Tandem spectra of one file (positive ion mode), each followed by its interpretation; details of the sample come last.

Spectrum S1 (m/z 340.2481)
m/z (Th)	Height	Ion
69.0703	4.63	C5H9+
81.0701	10.48	C6H9+
85.0286	8.47	C4H5O2+
93.0701	4.72	C7H9+
95.0857	12.02	C7H11+
107.0858	5.38	C8H11+
109.0652	6.37	C7H9O+
109.1015	6.59	C8H13+
111.0808	6.67	C7H11O+
119.0860	4.46	C9H11+
121.1016	5.34
133.1017	3.90
135.1173	3.80
287.1646	6.33
305.1752	5.46
322.2381	100.00	C19H32NO3+ loss of H2O
323.2414	21.67
340.2487	19.03	precursor
Result: C19H34NO4+; most likely C19H33NO4 as [M+H]+. No structure assigned. It comes off at 4.1 min.

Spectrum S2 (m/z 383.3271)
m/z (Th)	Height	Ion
70.0655	24.78	C4H8N+
72.0811	77.49	C4H10N+
81.0701	16.91	C6H9+
95.0857	19.98	C7H11+
107.0858	27.22	C8H11+
149.0965	17.42	C10H13O+
167.1071	43.16	C10H15O2+
189.0917	20.29	C12H13O2+
257.1904	13.53
285.1853	17.44
303.1960	22.02
313.1803	20.73
331.1909	19.69
348.2902	55.81	C22H38NO2+ loss of H2O + NH3
349.2015	15.81
349.2937	16.43
365.3168	100.00	C22H41N2O2+ loss of H2O
366.3202	26.20
Result: C22H43N2O3+; most likely C22H42N2O3 as [M+H]+. No structure assigned. It comes off at 4.0 min.

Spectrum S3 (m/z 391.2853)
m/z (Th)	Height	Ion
81.0701	21.70	C6H9+
95.0857	20.23	C7H11+
105.0702	13.71	C8H9+
107.0858	15.44	C8H11+
109.1015	16.93	C8H13+
119.0860	12.76	C9H11+
121.1016	16.09
133.1017	15.14
135.1174	16.41	C10H15+
145.1017	14.58	C11H13+
147.1173	21.61	C11H15+
159.1171	44.12	C12H15+
161.1327	24.63	C12H17+
173.1330	16.36	C13H17+
337.2531	20.34	C24H33O+ loss of 3 H2O
355.2637	100.00	C24H35O2+ loss of 2 H2O
356.2670	28.76
373.2741	18.88	C24H37O3+ loss of H2O
Result: [M+H-H2O]+ of C24H40O5: cholic acid, CC(CCC(=O)O)C1CCC2C3C(O)CC4CC(O)CCC4(C)C3CC(O)C12C, or an isomer much like it. Likely class: Steroids and steroid derivatives. It comes off at 3.8 min.
Candidates, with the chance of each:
  0.16 3alpha,12alpha-Dihydroxy-5beta-chol-8-en-24-oic Acid, CC(CCC(=O)O)C1CCC2C3=C(CC(O)C21C)C1(C)CCC(O)CC1CC3 as [M+H]+
  0.10 cholic acid, CC(CCC(=O)O)C1CCC2C3C(O)CC4CC(O)CCC4(C)C3CC(O)C12C as [M+H-H2O]+
  0.03 avicholic acid, CC(CCC(=O)O)C1C(O)CC2C3C(O)CC4CC(O)CCC4(C)C3CCC21C as [M+H-H2O]+
  0.71 other

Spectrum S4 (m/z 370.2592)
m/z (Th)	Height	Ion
93.0701	13.01	C7H9+
123.1173	43.02	C9H15+
133.1017	13.28
155.0859	12.79	C12H11+
197.1333	15.03	C15H17+
201.1647	33.45	C15H21+
209.1179	15.71	C12H17O3+
211.1488	39.87
228.0481	15.14
247.1696	19.37
253.1954	43.33	C19H25+
271.2061	63.57	C19H27O+ loss of CH9NO4
272.2094	14.56
289.2166	25.32	C19H29O2+ loss of CH7NO3
299.2010	25.78	C20H27O2+ loss of H9NO3
317.2116	100.00	C20H29O3+ loss of 2 H2O + NH3
318.2149	24.23
335.2221	20.73	C20H31O4+ loss of H2O + NH3
Result: C20H36NO5+; most likely C20H32O5 as [M+NH4]+. No structure assigned. It comes off at 3.8 min.

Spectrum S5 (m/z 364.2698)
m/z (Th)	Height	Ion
67.0547	8.39	C5H7+
81.0701	16.39	C6H9+
95.0857	15.31	C7H11+
107.0858	9.73	C8H11+
109.1015	12.20	C8H13+
121.1016	14.97
133.1017	9.61
147.1173	8.51	C11H15+
153.0914	9.55	C9H13O2+
159.1171	9.25	C12H15+
167.1070	10.89	C10H15O2+
257.1904	10.57
275.2010	58.40	C18H27O2+ loss of H11NO4
276.2043	13.17
293.2115	100.00	C18H29O3+ loss of H9NO3
294.2149	22.00
301.1802	8.18
311.2221	27.54	C18H31O4+ loss of 2 H2O + NH3
Result: C18H38NO6+; most likely C18H34O6 as [M+NH4]+. No structure assigned. It comes off at 3.6 min.
Candidates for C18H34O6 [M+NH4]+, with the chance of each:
  0.46 Phloionic acid, O=C(O)CCCCCCCC(O)C(O)CCCCCCCC(=O)O
  0.54 other

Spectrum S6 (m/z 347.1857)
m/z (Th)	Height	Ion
81.0701	39.55	C6H9+
93.0701	26.54	C7H9+
95.0857	37.55	C7H11+
107.0858	38.35	C8H11+
109.1016	28.96	C8H13+
121.1016	27.98
159.1171	25.42	C12H15+
171.1172	26.68	C13H15+
255.1747	25.42	C18H23O+ loss of C2H4O4
257.1904	59.03	C18H25O+ loss of C2H2O4
275.2010	33.50	C18H27O2+ loss of C2O3
283.1697	48.34	C19H23O2+ loss of CH2O2 + H2O
285.1854	45.39	C19H25O2+ loss of CH2O3
293.2115	42.72
301.1803	52.98	C19H25O3+ loss of CH2O2
329.1753	30.18	C20H25O4+ loss of H2O
331.1911	31.23
347.1854	100.00	precursor
Result: Ion formula C20H27O5+; adduct and structure open. It comes off at 3.7 min.

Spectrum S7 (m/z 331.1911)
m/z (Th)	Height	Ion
67.0546	13.78	C5H7+
81.0701	26.37	C6H9+
95.0857	23.56	C7H11+
109.1015	16.78	C8H13+
187.1125	24.23	C13H15O+
203.1076	35.01	C13H15O2+
225.1278	32.54	C16H17O+
251.1798	26.90	C19H23+ loss of CH4O4
267.1747	100.00	C19H23O+ loss of CH2O2 + H2O
268.1781	22.63
269.1905	62.26	C19H25O+ loss of CH2O3
279.2323	25.20
285.1854	16.26	C19H25O2+ loss of CH2O2
297.1853	15.60
313.1803	50.98	C20H25O3+ loss of H2O
314.1837	13.66
315.1960	37.67
331.1909	45.85	precursor
Result: Ion formula C20H27O4+; adduct and structure open. It comes off at 3.9 min.

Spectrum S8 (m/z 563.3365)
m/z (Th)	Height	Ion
60.0813	36.11	C3H10N+
67.0547	17.43	C5H7+
81.0702	29.05	C6H9+
85.0287	100.00	C4H5O2+
93.0701	22.74	C7H9+
95.0857	28.17	C7H11+
107.0859	26.03	C8H11+
109.1016	16.56	C8H13+
121.1017	45.41
126.0225	91.36	C2H8NO3S+
133.1018	17.27
135.1174	30.98	C10H15+
144.1025	28.30	C7H14NO2+
277.2166	26.64	C18H29O2+
413.3057	33.52
431.3165	17.68
438.3217	44.43	C25H44NO5+
563.3369	72.46	precursor
Result: C27H51N2O8S+; most likely C27H50N2O8S as [M+H]+. No structure assigned. It comes off at 3.9 min.
Candidates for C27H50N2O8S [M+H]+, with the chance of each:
  0.19 C[N+](C)(C)CC(CC(=O)[O-])OC(=O)CCCCCCCC=CCCCCCCCC(=O)NCCS(=O)(=O)O (in silico)
  0.81 other

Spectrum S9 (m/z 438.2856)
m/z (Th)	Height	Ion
60.0813	21.37	C3H10N+
81.0701	2.37
85.0286	100.00	C4H5O2+
86.0319	3.56
95.0857	2.24
123.0445	54.59	C7H7O2+
124.0479	3.96
144.1024	5.79	C7H14NO2+
149.0601	3.16
163.0756	8.26	C10H11O2+
249.1853	4.17	C16H25O2+
277.1802	35.01	C17H25O3+
278.1837	7.26
295.1907	2.33
379.2122	6.73	C21H31O6+ loss of C3H9N
380.2155	2.15
438.2857	63.18	precursor
Result: [M+H]+ of CAR 17:4;O2, C24H39NO6 (rule-based lipid annotation). Only the carbons, unsaturation and extra oxygens of the chain are known. It comes off at 3.7 min.

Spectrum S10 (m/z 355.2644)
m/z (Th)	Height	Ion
81.0702	79.61	C6H9+
93.0701	41.20	C7H9+
95.0857	63.16	C7H11+
105.0703	34.39	C8H9+
107.0859	56.56	C8H11+
109.1016	53.30	C8H13+
119.0860	35.22	C9H11+
121.1017	47.93
123.1173	35.47	C9H15+
133.1018	50.25
135.1174	40.27	C10H15+
145.1018	49.92	C11H13+
147.1174	43.08	C11H15+
159.1172	66.12	C12H15+
161.1328	37.82	C12H17+
269.1906	47.50	C19H25O+ loss of C5H10O
315.1962	40.63
355.2644	100.00	precursor
Result: Tentative composition C24H35O2+. Possibly formed in the source. It comes off at 3.9 min.

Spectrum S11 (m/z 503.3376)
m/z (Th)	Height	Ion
81.0701	73.34	C6H9+
95.0857	100.00	C7H11+
105.0702	63.53	C8H9+
107.0858	85.21	C8H11+
109.1015	75.29	C8H13+
119.0860	88.77	C9H11+
121.1016	78.61
133.1018	68.12
135.1174	58.35	C10H15+
145.1017	84.81	C11H13+
147.1174	65.77	C11H15+
157.1015	58.25	C12H13+
159.1171	88.28	C12H15+
161.1327	56.05	C12H17+
173.1330	98.83	C13H17+
175.1486	92.87	C13H19+
187.1488	67.04	C14H19+
201.1647	53.42	C15H21+
Result: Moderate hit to ilexgeninA, CC1CCC2(C(=O)O)CCC3(C)C(=CCC4C5(C)CCC(O)C(C)(C(=O)O)C5CCC43C)C2C1(C)O; C30H46O6 as [M+H]+. The formula is firmer than the structure. It comes off at 3.9 min.

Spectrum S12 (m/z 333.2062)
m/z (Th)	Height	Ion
81.0701	17.66	C6H9+
93.0700	13.12	C7H9+
95.0857	23.13	C7H11+
107.0858	17.52	C8H11+
109.1015	17.77	C8H13+
121.1016	15.94
133.1017	11.34
161.0962	14.89	C11H13O+
195.1176	11.36
241.1953	17.31	C18H25+ loss of C2H4O4
251.1797	32.45	C19H23+ loss of CH6O4
269.1903	78.61	C19H25O+ loss of CH2O2 + H2O
270.1936	17.40
287.2008	19.47	C19H27O2+ loss of CH2O2
297.1852	12.07	C20H25O2+ loss of 2 H2O
315.1958	54.44	C20H27O3+ loss of H2O
316.1991	14.94
333.2064	100.00	precursor
Result: C20H29O4+; most likely C20H28O4 as [M+H]+. No structure assigned. It comes off at 3.7 min.

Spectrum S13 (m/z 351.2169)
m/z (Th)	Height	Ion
81.0701	22.45	C6H9+
95.0857	36.18	C7H11+
107.0858	25.98	C8H11+
109.1016	26.44	C8H13+
121.1016	85.64
123.1172	26.93	C9H15+
135.1174	30.08	C10H15+
145.1017	48.51	C11H13+
159.1171	28.76	C12H15+
241.1955	32.62	C18H25+
243.2111	37.50	C18H27+
269.1904	56.35	C19H25O+ loss of CH6O4
287.2010	40.16	C19H27O2+ loss of CH2O2 + H2O
289.1806	24.23	C18H25O3+ loss of C2H6O2
289.2167	100.00	C19H29O2+ loss of CH2O3
305.2117	33.69	C19H29O3+ loss of CH2O2
333.2063	27.22	C20H29O4+ loss of H2O
351.2153	45.34	precursor
Result: C20H31O5+; most likely C20H30O5 as [M+H]+. No structure assigned. It comes off at 4.1 min.

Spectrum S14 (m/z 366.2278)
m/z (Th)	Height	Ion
95.0857	27.12	C7H11+
107.0858	46.92	C8H11+
109.1015	25.29	C8H13+
149.0965	26.07	C10H13O+
151.0757	76.71	C9H11O2+
167.1071	35.84	C10H15O2+
171.1172	27.93	C13H15+
239.1798	24.50	C18H23+
241.1954	24.84	C18H25+
257.1904	41.67	C18H25O+
267.1749	25.07	C19H23O+ loss of CH9NO4
269.1904	26.27	C19H25O+ loss of CH7NO4
285.1854	100.00	C19H25O2+ loss of CH7NO3
287.2010	40.41	C19H27O2+ loss of CH5NO3
303.1959	52.25	C19H27O3+ loss of CH5NO2
315.1959	26.44
331.1909	64.26	C20H27O4+ loss of H2O + NH3
349.2015	56.05	C20H29O5+ loss of NH3
Result: C20H32NO5+; most likely C20H28O5 as [M+NH4]+. No structure assigned. It comes off at 4.0 min.

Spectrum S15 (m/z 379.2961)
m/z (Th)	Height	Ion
67.0547	14.76	C5H7+
72.0811	60.21	C4H10N+
81.0701	14.05	C6H9+
109.1015	7.68	C8H13+
147.0809	13.29	C10H11O+
151.0758	8.00	C9H11O2+
163.0756	10.60	C10H11O2+
175.0759	11.46	C11H11O2+
227.1798	7.23
245.1904	14.10	C17H25O+
255.1746	6.99
273.1853	13.76
290.2119	10.50	C18H28NO2+ loss of C4H11NO
344.2590	43.53	C22H34NO2+ loss of H2O + NH3
345.2624	10.96
361.2856	100.00	C22H37N2O2+ loss of H2O
362.2889	25.81
379.2961	26.10	precursor
Result: C22H39N2O3+; most likely C22H38N2O3 as [M+H]+. No structure assigned. It comes off at 3.9 min.

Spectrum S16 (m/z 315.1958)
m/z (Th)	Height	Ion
67.0547	27.91	C5H7+
81.0702	46.66	C6H9+
95.0857	53.56	C7H11+
109.1016	26.56	C8H13+
123.1173	24.99	C9H15+
133.1018	24.11
159.1171	25.17	C12H15+
187.1125	30.05	C13H15O+
195.1178	26.86	C15H15+
209.1332	39.62	C16H17+
211.1488	37.11	C16H19+
227.1435	23.40	C16H19O+ loss of C4H8O2
251.1798	66.50	C19H23+ loss of CH2O2 + H2O
253.1955	23.23	C19H25+ loss of CH2O3
269.1904	100.00	C19H25O+ loss of CH2O2
279.2323	34.74
297.1854	86.57	C20H25O2+ loss of H2O
315.1961	74.02	precursor
Result: Ion formula C20H27O3+; adduct and structure open. It comes off at 3.9 min.

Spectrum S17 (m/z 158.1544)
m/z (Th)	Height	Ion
57.0341	2.59	C3H5O+
57.0704	10.97	C4H9+
70.0656	4.76	C4H8N+ loss of C5H12O
72.0448	3.64	C3H6NO+ loss of C6H14
72.0812	18.30	C4H10N+ loss of C5H10O
95.0858	3.39	C7H11+ loss of C2H9NO
97.0651	3.12
98.0603	4.09
100.0759	2.76	C5H10NO+ loss of C4H10
102.0916	39.36	C5H12NO+ loss of C4H8
103.0949	2.13
112.0760	6.62
114.0554	4.99
117.0703	2.03
118.0866	5.67
131.0862	3.53
140.0713	5.34
158.1543	100.00	precursor
Result: Ion formula C9H20NO+; adduct and structure open. It comes off at 4.0 min.

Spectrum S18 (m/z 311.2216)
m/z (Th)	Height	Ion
67.0547	36.28	C5H7+
69.0703	24.05	C5H9+
81.0702	65.82	C6H9+
83.0858	22.25	C6H11+
93.0701	36.94	C7H9+
95.0857	55.62	C7H11+
107.0858	36.91	C8H11+
109.1016	39.84	C8H13+
119.0860	26.22	C9H11+
121.1016	41.06
131.0861	24.96	C10H11+
133.1018	33.81
145.1017	29.74	C11H13+
147.1173	27.66	C11H15+
153.0915	22.06	C9H13O2+
267.1747	23.49
275.2010	86.28	C18H27O2+ loss of 2 H2O
293.2115	100.00	C18H29O3+ loss of H2O
Result: Ion formula C18H31O4+; adduct and structure open. Likely class: Fatty Acyls. It comes off at 3.6 min.

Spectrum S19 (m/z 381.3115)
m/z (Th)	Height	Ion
69.0703	18.63	C5H9+
72.0811	52.78	C4H10N+
81.0701	7.34	C6H9+
151.0757	20.06	C9H11O2+
163.0755	16.91	C10H11O2+
175.1123	7.50	C12H15O+
257.1903	8.62
273.1852	23.89
275.2009	15.23
292.2275	25.39	C18H30NO2+ loss of C4H11NO
301.1802	26.76
319.1908	46.56
346.2745	46.36	C22H36NO2+ loss of H2O + NH3
347.1858	13.95
347.2779	11.71
363.3011	100.00	C22H39N2O2+ loss of H2O
364.3045	27.81
381.3117	30.32	precursor
Result: C22H41N2O3+; most likely C22H40N2O3 as [M+H]+. No structure assigned. It comes off at 4.2 min.

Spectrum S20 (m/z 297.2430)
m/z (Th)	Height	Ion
67.0546	54.27	C5H7+
69.0703	32.31	C5H9+
81.0701	86.02	C6H9+
93.0701	35.18	C7H9+
95.0857	96.69	C7H11+
107.0858	38.04	C8H11+
109.1016	62.72	C8H13+
121.1016	43.01
123.1172	29.14	C9H15+
131.0861	33.02	C10H11+
135.1174	28.54	C10H15+
145.1017	79.28	C11H13+
209.1332	39.50
234.1856	34.95
251.1798	62.32
253.1955	39.25
261.2217	37.62	C18H29O+ loss of 2 H2O
279.2324	100.00	C18H31O2+ loss of H2O
Result: Ion formula C18H33O3+; adduct and structure open. It comes off at 3.7 min.

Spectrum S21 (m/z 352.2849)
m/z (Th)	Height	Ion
85.0650	18.21	C5H9O+
95.0857	18.71	C7H11+
107.0858	19.73	C8H11+
121.1017	18.02
133.1017	19.24
145.1017	17.75	C11H13+
147.1174	19.87	C11H15+
151.1122	26.34	C10H15O+
159.1171	21.26	C12H15+
173.1331	19.63	C13H17+
273.1853	16.70
281.2267	42.70	C21H29+ loss of H9NO3
289.2168	16.35	C19H29O2+ loss of C2H9NO
299.2374	98.19	C21H31O+ loss of 2 H2O + NH3
300.2408	27.83
317.2480	100.00	C21H33O2+ loss of H2O + NH3
318.2514	26.46
352.2852	23.62	precursor
Result: C21H38NO3+; most likely C21H34O3 as [M+NH4]+. No structure assigned. It comes off at 4.1 min.
Candidates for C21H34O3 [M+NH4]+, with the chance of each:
  0.14 5alpha-pregnan-3alpha,11beta-diol-20-one, CC(=O)C1CCC2C3CCC4CC(O)CCC4(C)C3C(O)CC12C
  0.10 CC(=O)C1CCC2C3CC(O)C4CC(O)CCC4(C)C3CCC12C
  0.04 3alpha,12alpha-Dihydroxy-5beta-pregnan-20-one, CC(=O)C1CCC2C3CCC4CC(O)CCC4(C)C3CC(O)C12C
  0.04 CC(=O)C1(O)CCC2C3CCC4CC(O)CCC4(C)C3CCC21C
  0.68 other

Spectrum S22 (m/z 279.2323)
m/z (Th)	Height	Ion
67.0547	68.90	C5H7+
69.0703	13.20	C5H9+
79.0545	10.65	C6H7+
81.0702	100.00	C6H9+
83.0858	15.45	C6H11+
91.0544	18.87	C7H7+
93.0701	14.89	C7H9+
95.0857	90.97	C7H11+
105.0702	16.96	C8H9+
107.0858	11.85	C8H11+
109.1016	46.95	C8H13+
117.0703	11.74	C9H9+
121.1016	20.37
123.1173	19.95	C9H15+
135.1174	15.01	C10H15+
147.1174	11.00	C11H15+
161.1328	12.71	C12H17+
279.2323	21.20	precursor
Result: Ion formula C18H31O2+; adduct and structure open. It comes off at 4.1 min.

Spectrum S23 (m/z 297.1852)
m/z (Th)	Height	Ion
67.0547	10.25	C5H7+
81.0701	15.81	C6H9+
95.0857	13.37	C7H11+
109.1015	7.90	C8H13+
111.0444	9.00	C6H7O2+
131.0861	8.35	C10H11+
145.1017	10.14	C11H13+
147.1173	8.65	C11H15+
167.0860	7.64	C13H11+
173.1330	18.05	C13H17+
181.1017	7.26	C14H13+
209.1332	100.00	C16H17+ loss of C4H8O2
210.1364	17.75
237.1277	7.65	C17H17O+ loss of C3H8O
251.1798	72.71	C19H23+ loss of CH2O2
252.1831	16.06
279.2323	9.19
297.1853	56.79	precursor
Result: Ion formula C20H25O2+; adduct and structure open. It comes off at 3.8 min.

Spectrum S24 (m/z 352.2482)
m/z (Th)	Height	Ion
81.0702	25.88	C6H9+
93.0701	27.69	C7H9+
95.0857	31.62	C7H11+
107.0858	32.25	C8H11+
109.1016	27.91	C8H13+
121.1016	28.05
123.1173	56.45	C9H15+
133.1018	24.63
135.0811	25.59	C9H11O+
201.1647	51.56	C15H21+
211.1489	48.00
253.1955	47.92	C19H25+ loss of CH9NO4
271.1698	49.95	C18H23O2+ loss of C2H11NO2
271.2061	77.98	C19H27O+ loss of CH7NO3
289.2166	27.44	C19H29O2+ loss of CH5NO2
299.2012	33.08	C20H27O2+ loss of 2 H2O + NH3
317.2117	100.00	C20H29O3+ loss of H2O + NH3
335.1861	28.30
Result: C20H34NO4+; most likely C20H30O4 as [M+NH4]+. No structure assigned. It comes off at 3.9 min.

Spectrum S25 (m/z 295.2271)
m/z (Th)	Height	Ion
67.0546	57.71	C5H7+
71.0859	70.51	C5H11+
81.0701	76.17	C6H9+
83.0858	43.07	C6H11+
93.0701	56.20	C7H9+
95.0857	62.50	C7H11+
97.1014	53.12	C7H13+
99.0807	63.72	C6H11O+
107.0858	51.22	C8H11+
109.1015	38.11	C8H13+
121.1016	36.67
125.0966	44.97	C8H13O+
135.1174	38.94	C10H15+
145.1017	49.76	C11H13+
151.1121	58.40	C10H15O+
251.1797	40.58
277.2166	100.00	C18H29O2+ loss of H2O
295.2271	38.16	precursor
Result: Ion formula C18H31O3+; adduct and structure open. It comes off at 3.7 min.

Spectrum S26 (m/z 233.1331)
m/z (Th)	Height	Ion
60.0449	2.06
90.0551	2.53
91.0544	49.32	C7H7+
92.0577	3.74
105.0702	28.00	C8H9+
106.0735	2.04
117.0702	19.40	C9H9+
129.0704	2.72	C10H9+
155.0859	9.72	C12H11+ loss of C6H6
178.0783	3.71
191.0863	14.04	C15H11+ loss of C3H6
192.0898	1.79
203.0863	2.48	C16H11+ loss of C2H6
204.0942	4.63
205.1019	9.89	C16H13+ loss of C2H4
218.1094	12.92	C17H14+•
219.1127	2.69
233.1329	100.00	precursor
Result: Ion formula C18H17+; adduct and structure open. It comes off at 3.8 min.

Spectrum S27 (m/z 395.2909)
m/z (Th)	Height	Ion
67.0547	12.10	C5H7+
70.0655	100.00	C4H8N+
81.0702	14.23	C6H9+
87.0919	50.68	C4H11N2+
88.0759	14.81	C4H10NO+
95.0857	7.32	C7H11+
109.1015	7.94	C8H13+
118.0866	18.90	C5H12NO2+
147.0810	7.87	C10H11O+
163.0756	6.84	C10H11O2+
245.1904	9.01	C17H25O+
272.1285	8.82
330.2433	17.26	C21H32NO2+ loss of CH7NO2
359.2699	33.08	C22H35N2O2+ loss of 2 H2O
360.2735	8.53
377.2805	44.48	C22H37N2O3+ loss of H2O
378.2840	11.07
395.2912	18.51	precursor
Result: C22H39N2O4+; most likely C22H38N2O4 as [M+H]+. No structure assigned. It comes off at 3.8 min.

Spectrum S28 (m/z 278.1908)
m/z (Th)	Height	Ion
58.0657	4.00	C3H8N+ dimethyliminium
67.0547	4.80
81.0701	6.37
84.0810	10.41	C5H10N+
91.0544	41.43	C7H7+ benzyl/tropylium
92.0577	3.23
95.0857	7.38
105.0702	33.67	C8H9+
117.0703	30.81	C9H9+
129.0704	3.22	C10H9+
155.0859	9.23	C12H11+
179.0863	3.27	C14H11+ loss of C6H13N
191.0862	15.19	C15H11+ loss of C5H13N
205.1020	6.33	C16H13+ loss of C4H11N
218.1093	6.74	C17H14+•
233.1328	43.85	C18H17+ loss of C2H7N
234.1362	9.18
278.1908	100.00	precursor
Result: Neutral formula C20H23N ([M+H]+); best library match Amitriptyline, SMILES c12ccccc1C(=CCCN(C)C)c1ccccc1CC2. It comes off at 4.1 min.

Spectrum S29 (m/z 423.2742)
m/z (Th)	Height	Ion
81.0702	26.07	C6H9+
93.0701	32.03	C7H9+
95.0857	37.28	C7H11+
105.0702	17.27	C8H9+
107.0859	24.99	C8H11+
109.1015	21.41	C8H13+
119.0860	15.06	C9H11+
121.1016	22.94
130.0658	18.92
133.1018	21.03
135.1174	19.49	C10H15+
145.1018	22.03	C11H13+
147.1174	19.59	C11H15+
159.1171	20.19	C12H15+
341.2480	31.15	C23H33O2+ loss of CH6O4
351.2324	20.83	C24H31O2+ loss of H8O4
405.2642	100.00	C24H37O5+ loss of H2O
406.2675	30.54
Result: C24H39O6+; most likely C24H38O6 as [M+H]+. No structure assigned. It comes off at 4.2 min.

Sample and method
Source: Mus musculus
Mass spectrometer: Q-Exactive
Study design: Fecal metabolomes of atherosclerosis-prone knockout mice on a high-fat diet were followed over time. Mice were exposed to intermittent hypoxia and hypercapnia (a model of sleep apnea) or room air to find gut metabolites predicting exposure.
This injection: material: feces
Project: assorted dataset
Repository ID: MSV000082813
